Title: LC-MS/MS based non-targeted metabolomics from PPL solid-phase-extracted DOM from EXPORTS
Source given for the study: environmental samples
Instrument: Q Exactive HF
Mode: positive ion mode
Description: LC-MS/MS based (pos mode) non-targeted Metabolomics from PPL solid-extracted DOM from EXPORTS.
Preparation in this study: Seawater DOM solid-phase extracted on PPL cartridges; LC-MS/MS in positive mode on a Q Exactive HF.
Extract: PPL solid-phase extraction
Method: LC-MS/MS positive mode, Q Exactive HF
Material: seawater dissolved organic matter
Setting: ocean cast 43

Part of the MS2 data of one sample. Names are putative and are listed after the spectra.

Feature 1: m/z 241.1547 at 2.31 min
58.0659 (89, C3H8N+), 71.0500 (3), 110.0967 (5, C7H12N+), 121.0650 (3), 124.0757 (6, C7H10NO+), 128.1072 (20, C7H14NO+), 155.1177 (18, C8H15N2O+), 156.1022 (16, C8H14NO2+), 181.0855 (3), 192.0656 (3), 195.1186 (3), 195.1494 (28, C11H19N2O+), 196.0971 (3), 199.1082 (3), 209.0921 (7), 218.8774 (8), 223.1445 (3), 241.1548 (100, C12H21N2O3+ (precursor))
Feature 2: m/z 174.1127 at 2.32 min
58.0658 (98, C3H8N+), 71.0498 (19, C4H7O+), 104.0710 (100, C4H10NO2+), 128.1072 (5, C7H14NO+), 132.0812 (5)
Feature 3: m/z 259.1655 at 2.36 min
58.0660 (3), 83.0861 (13, C6H11+), 96.0810 (5, C6H10N+), 100.0762 (5, C5H10NO+), 104.0711 (4, C4H10NO2+), 111.0447 (5, C6H7O2+), 114.0918 (100, C6H12NO+), 128.0710 (11, C6H10NO2+), 128.1073 (18, C7H14NO+), 156.1025 (12, C8H14NO2+), 157.1012 (3), 185.0962 (4), 196.1333 (6, C11H18NO2+), 213.0915 (3), 214.1438 (18, C11H20NO3+), 224.1282 (7, C12H18NO3+), 242.1384 (12)

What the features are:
1 (241.1547): The ion is C12H21N2O3+.
2 (174.1127): C8H16NO3+; most likely C8H15NO3 as [M+H]+. No structure assigned.
3 (259.1655): The ion is C12H23N2O4+.
